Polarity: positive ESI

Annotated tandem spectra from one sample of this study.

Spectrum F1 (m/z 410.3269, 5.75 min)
81.0700 (5) C6H9+
90.9766 (6)
95.0858 (5) C7H11+
107.0857 (5) C8H11+
109.1014 (6) C8H13+
110.0327 (5)
135.1161 (5) C10H15+
147.1169 (6) C11H15+
149.1342 (8)
203.1452 (8)
215.1799 (9) C16H23+
221.1544 (8) C14H21O2+
238.2534 (18)
275.2019 (5)
339.2711 (12)
357.2785 (100) C24H37O2+ (loss of 2 H2O + NH3)
358.2814 (8)
410.3225 (8) C24H44NO4+ precursor
Annotation: [M+NH4]+ of C24H40O4. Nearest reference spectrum Deoxycholic acid, C12CCC3CC(O)CCC3(C)C1CC(O)C1(C)C(C(C)CCC(=O)O)CCC21; the fit is partial, so an isomer is as likely. Alternative with the same formula: ChenoDeoxyCholic acid (CC(CCC(=O)O)C1CCC2C3C(O)CC4CC(O)CCC4(C)C3CCC12C). Class: Steroids and steroid derivatives.

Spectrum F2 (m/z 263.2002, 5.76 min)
55.0548 (24) C4H7+
67.0546 (26) C5H7+
69.0702 (22) C5H9+
79.0544 (38) C6H7+
81.0701 (42) C6H9+
91.0544 (41) C7H7+
93.0700 (100) C7H9+
95.0858 (21) C7H11+
105.0700 (51) C8H9+
107.0855 (40) C8H11+
119.0856 (77) C9H11+
121.1012 (35) C9H13+
131.0855 (22) C10H11+
133.1013 (75) C10H13+
147.1171 (44) C11H15+
161.0964 (45) C11H13O+
161.1326 (39) C12H17+
175.1118 (34) C12H15O+ (loss of C5H12O)
179.1064 (26) C11H15O2+ (loss of C6H12)
193.1225 (27) C12H17O2+ (loss of C5H10)
203.1793 (20) C15H23+ (loss of C2H4O2)
263.2010 (67) C17H27O2+ precursor
Annotation: The ion is C17H27O2+.

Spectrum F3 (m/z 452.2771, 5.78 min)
62.0604 (20) C2H8NO+
69.0704 (5) C5H9+
83.0856 (9) C6H11+
104.1070 (10)
155.0106 (5) C3H8O5P+
163.1336 (4) C8H19O3+
311.2577 (100) C19H35O3+
311.2924 (5)
312.2624 (11)
Annotation: LPE 16:1, C21H42NO7P, [M+H]+; lysophosphatidylethanolamine by its class-specific fragments.

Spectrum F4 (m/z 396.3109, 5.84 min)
60.0813 (12) C3H10N+
69.0703 (5) C5H9+
83.0857 (5) C6H11+
85.0286 (100) C4H5O2+
144.1020 (4) C7H14NO2+
396.3115 (59) C23H42NO4+ precursor
Annotation: The ion is C23H42NO4+. Likely class: Fatty Acyls.

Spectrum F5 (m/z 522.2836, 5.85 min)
55.0550 (5) C4H7+
67.0547 (16) C5H7+
69.0704 (8) C5H9+
81.0701 (19) C6H9+
88.0396 (8) C3H6NO2+
90.9766 (5)
95.0859 (16) C7H11+
97.1014 (6) C7H13+
109.1012 (5) C8H13+
281.0576 (5) C13H14O5P+
337.2739 (100) C21H37O3+
338.2758 (6)
496.8751 (4)
Annotation: The ion is C24H45NO9P+. Likely class: Glycerophospholipids.

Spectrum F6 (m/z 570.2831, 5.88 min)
67.0547 (25)
79.0545 (23)
81.0700 (21)
88.0396 (6)
90.9767 (5)
91.0544 (22) C7H7+
93.0701 (26) C7H9+
95.0856 (16) C7H11+
105.0701 (15) C8H9+
107.0857 (6) C8H11+
117.0700 (12) C9H9+
119.0859 (16) C9H11+
131.0860 (14) C10H11+
133.1019 (4) C10H13+
145.1012 (10) C11H13+
385.2744 (100) C25H37O3+
386.2758 (10)
Annotation: Level 3: C28H44NO9P | [M+H]+ | LPS 22:6 or isomer. Double-bond position and branching are not determined. Belongs to lysophosphatidylserine.

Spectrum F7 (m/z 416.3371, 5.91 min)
60.0813 (11) C3H10N+
85.0286 (100) C4H5O2+
144.1020 (4) C7H14NO2+
145.0499 (8) C6H9O4+
416.3377 (59) C23H46NO5+ precursor
Annotation: Level 3: CAR 16:0;O | C23H45NO5 | [M+H]+. The places of the oxygens and of any double bond are not determined.

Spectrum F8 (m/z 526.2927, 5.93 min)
57.0341 (5) C3H5O+
67.0547 (23) C5H7+
69.0704 (6) C5H9+
79.0545 (22) C6H7+
81.0701 (20) C6H9+
91.0544 (26) C7H7+
93.0700 (29) C7H9+
95.0494 (4) C6H7O+
95.0856 (14) C7H11+
105.0701 (16) C8H9+
107.0857 (11) C8H11+
109.1013 (4) C8H13+
117.0700 (8) C9H9+
119.0857 (16) C9H11+
121.1015 (7) C9H13+
131.0857 (12) C10H11+
133.1013 (8) C10H13+
143.0859 (5) C11H11+
145.1013 (9) C11H13+
147.1174 (5) C11H15+
385.2745 (100) C25H37O3+
386.2780 (11)
Annotation: Lipid: LPE 22:6 (C27H44NO7P, [M+H]+).

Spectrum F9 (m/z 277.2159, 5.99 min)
55.0547 (20) C4H7+
57.0704 (32) C4H9+
67.0546 (28) C5H7+
69.0703 (9) C5H9+
79.0544 (53) C6H7+
81.0702 (31) C6H9+
83.0858 (8) C6H11+
91.0543 (19) C7H7+
93.0700 (100) C7H9+
95.0855 (21) C7H11+
105.0703 (9) C8H9+
107.0857 (53) C8H11+
109.1014 (19) C8H13+
121.1015 (66) C9H13+
133.1016 (10) C10H13+
135.1168 (75) C10H15+
147.0446 (39)
149.1327 (22) C11H17+
165.0551 (60)
213.9226 (12)
221.1176 (25)
277.2163 (44) C18H29O2+ precursor
Annotation: The ion is C18H29O2+.

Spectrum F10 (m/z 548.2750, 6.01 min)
93.0704 (9) C7H9+
120.9665 (28)
149.1314 (7)
176.9930 (10) C3H7NaO5P+
184.0737 (15)
186.0772 (9) C8H12NO4+
195.0026 (8) C3H9NaO6P+
207.0751 (7) C6H17NaO4P+
247.8916 (7)
282.8318 (7)
304.8916 (7)
407.2540 (13)
487.2232 (29) C25H37NaO6P+ (loss of C2H7NO)
505.2340 (100) C25H39NaO7P+ (loss of C2H5N)
506.2320 (9)
Annotation: The ion is C27H44NNaO7P+. Likely class: Glycerophospholipids.

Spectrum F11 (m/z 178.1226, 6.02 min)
58.0656 (15) C3H8N+
88.0216 (8)
91.0541 (13) C7H7+ (loss of C4H9NO)
119.0493 (46) C8H7O+ (loss of C3H9N)
128.9511 (7)
132.0812 (9) C9H10N+ (loss of C2H6O)
146.9619 (4)
155.9755 (12)
172.9516 (3)
178.1228 (100) C11H16NO+ precursor
Annotation: The ion is C11H16NO+.
Chance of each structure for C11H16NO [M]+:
- trimethyl(phenacyl)azanium, C[N+](C)(C)CC(=O)c1ccccc1 (23%)
- (3-formylphenyl)methyl-trimethylazanium, C[N+](C)(C)Cc1cccc(C=O)c1 (18%)
- (2-formylphenyl)methyl-trimethylazanium, C[N+](C)(C)Cc1ccccc1C=O (17%)
- (4-formylphenyl)methyl-trimethylazanium, C[N+](C)(C)Cc1ccc(C=O)cc1 (4%)
- other (38%)

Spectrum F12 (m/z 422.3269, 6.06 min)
60.0813 (20) C3H10N+
67.0547 (16) C5H7+
81.0702 (27) C6H9+
85.0286 (100) C4H5O2+
90.9768 (6)
95.0858 (16) C7H11+
109.1014 (13) C8H13+
422.3279 (64) C25H44NO4+ precursor
Annotation: The ion is C25H44NO4+. Likely class: Fatty Acyls.

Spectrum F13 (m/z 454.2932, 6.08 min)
57.0705 (10) C4H9+
71.0859 (11) C5H11+
83.0857 (10) C6H11+
85.1014 (5) C6H13+
95.0858 (9) C7H11+
282.2787 (5) C18H36NO+
313.2736 (100) C19H37O3+
314.2775 (9)
Annotation: Fragments are those of a lysophosphatidylethanolamine. Mass fits LPE 16:0, C21H44NO7P, as [M+H]+.

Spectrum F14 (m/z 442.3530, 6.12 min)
60.0813 (11) C3H10N+
85.0286 (100) C4H5O2+
90.9766 (12)
145.0504 (6) C6H9O4+
442.3531 (61) C25H48NO5+ precursor
Annotation: Fragments are those of a acylcarnitine. Mass fits CAR 18:1;O, C25H47NO5, as [M+H]+.

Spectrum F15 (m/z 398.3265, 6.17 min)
60.0812 (11) C3H10N+
85.0285 (100) C4H5O2+
398.3269 (48) C23H44NO4+ precursor
Annotation: The ion is C23H44NO4+. Likely class: Fatty Acyls.

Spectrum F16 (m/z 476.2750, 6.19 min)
90.9769 (5)
120.9662 (14)
195.0034 (10) C3H9NaO6P+
313.2738 (34) C19H37O3+
415.2222 (25) C19H37NaO6P+ (loss of C2H7NO)
433.2326 (100) C19H39NaO7P+ (loss of C2H5N)
434.2373 (9)
476.2751 (21) C21H44NNaO7P+ precursor
Annotation: [M+Na]+ of LPE 16:0, C21H44NO7P; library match, given at the level the spectrum supports. The spectrum gives chain length, not branching or attachment site. Belongs to lysophosphatidylethanolamine.

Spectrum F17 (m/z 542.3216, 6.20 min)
86.0965 (18) C5H12N+
104.1070 (100) C5H14NO+
146.9820 (21) C2H5NaO4P+
337.2743 (5) C21H37O3+
483.2487 (36) C23H41NaO7P+ (loss of C3H9N)
542.3224 (8) C26H50NNaO7P+ precursor
Annotation: Ion C26H50NNaO7P+, likely [M+Na]+ of C26H50NO7P; structure open. Likely class: Glycerophospholipids.

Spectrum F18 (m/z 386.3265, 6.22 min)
60.0813 (6) C3H10N+
85.0285 (100) C4H5O2+
105.0700 (20) C8H9+
327.2518 (5)
386.3251 (49) C22H44NO4+ precursor
Annotation: [M+H]+ of CAR 15:0, C22H43NO4 (rule-based lipid annotation).

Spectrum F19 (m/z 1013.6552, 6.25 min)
86.0965 (17) C5H12N+
104.1070 (100) C5H14NO+
146.9819 (11) C2H5NaO4P+
313.2739 (6)
459.2487 (32)
518.3218 (26) C24H50NNaO7P+
Annotation: The ion is C48H100N2NaO14P2+. Likely class: Glycerophospholipids.

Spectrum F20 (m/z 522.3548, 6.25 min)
86.0966 (14) C5H12N+
104.1071 (11) C5H14NO+
124.9999 (5) C2H6O4P+
184.0735 (100) C5H15NO4P+
Annotation: [M+H]+ of LPC 18:1, C26H52NO7P (rule-based lipid annotation). Double-bond position and branching are not determined.

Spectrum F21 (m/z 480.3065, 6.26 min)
55.0548 (4) C4H7+
69.0702 (11) C5H9+
83.0855 (11) C6H11+
95.0855 (7) C7H11+
97.1013 (6) C7H13+
104.1069 (5)
121.1015 (7) C9H13+
135.1169 (6) C10H15+
339.2901 (100) C21H39O3+
340.2919 (11)
Annotation: Fragments are those of a lysophosphatidylethanolamine. Mass fits LPE 18:1, C23H46NO7P, as [M+H]+.

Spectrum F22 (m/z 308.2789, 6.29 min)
57.0704 (19) C4H9+
71.0859 (27) C5H11+
85.1013 (25) C6H13+
89.0598 (100)
90.9767 (11)
104.1071 (4)
107.0705 (6) C4H11O3+
133.0860 (24)
151.0966 (56) C6H15O4+
184.0736 (6)
220.9066 (9)
291.2527 (18) C16H35O4+ (loss of NH3)
Annotation: Ion C16H38NO4+, likely [M+NH4]+ of C16H34O4; structure open. Likely class: Organooxygen compounds.
Chance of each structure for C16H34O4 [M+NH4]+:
- 2-[2-(2-decoxyethoxy)ethoxy]ethanol, CCCCCCCCCCOCCOCCOCCO (49%)
- 2-[2-[2-(8-methylnonoxy)ethoxy]ethoxy]ethanol, CC(C)CCCCCCCOCCOCCOCCO (14%)
- 2-[2-[2-(3-methylnonoxy)ethoxy]ethoxy]ethanol, CCCCCCC(C)CCOCCOCCOCCO (6%)
- 2-[2-[2-(7-methylnonoxy)ethoxy]ethoxy]ethanol, CCC(C)CCCCCCOCCOCCOCCO (4%)
- other (27%)

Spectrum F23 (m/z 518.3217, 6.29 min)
86.0965 (17) C5H12N+
104.1070 (100) C5H14NO+
146.9818 (15) C2H5NaO4P+
313.2733 (8) C19H37O3+
459.2486 (39) C21H41NaO7P+ (loss of C3H9N)
460.2515 (4)
518.3215 (11) C24H50NNaO7P+ precursor
Annotation: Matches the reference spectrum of LPC 16:0: C24H50NO7P, ion [M+Na]+. (lysophosphatidylcholine) May be an in-source fragment of F19.

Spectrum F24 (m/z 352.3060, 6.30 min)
57.0704 (18) C4H9+
71.0859 (23) C5H11+
83.0857 (4) C6H11+
85.1013 (25) C6H13+
89.0598 (100)
107.0702 (6) C4H11O3+
133.0860 (36)
151.0968 (5) C6H15O4+
177.1123 (8)
195.1229 (33) C8H19O5+
335.2795 (33) C18H39O5+ (loss of NH3)
Annotation: Ion C18H42NO5+, likely [M+NH4]+ of C18H38O5; structure open. Likely class: Organooxygen compounds.
Chance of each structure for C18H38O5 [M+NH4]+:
- 2-[2-[2-(2-decoxyethoxy)ethoxy]ethoxy]ethanol, CCCCCCCCCCOCCOCCOCCOCCO (37%)
- 2-[2-[2-[2-(8-methylnonoxy)ethoxy]ethoxy]ethoxy]ethanol, CC(C)CCCCCCCOCCOCCOCCOCCO (5%)
- other (58%)

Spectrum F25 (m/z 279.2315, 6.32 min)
67.0546 (67) C5H7+
69.0702 (7) C5H9+
80.9480 (15)
81.0701 (100) C6H9+
83.0857 (6) C6H11+
90.9768 (8)
93.0700 (7) C7H9+
95.0856 (96) C7H11+
107.0855 (10) C8H11+
109.1012 (37) C8H13+
119.0856 (6) C9H11+
121.1013 (6) C9H13+
123.1168 (20) C9H15+
131.0856 (8) C10H11+
135.1167 (9) C10H15+
137.1325 (15) C10H17+
149.1326 (7) C11H17+
151.1483 (5) C11H19+
159.1171 (5)
173.1331 (11)
195.1377 (5) C12H19O2+ (loss of C6H12)
279.2315 (25) C18H31O2+ precursor
Annotation: The ion is C18H31O2+. Likely class: Fatty Acyls.
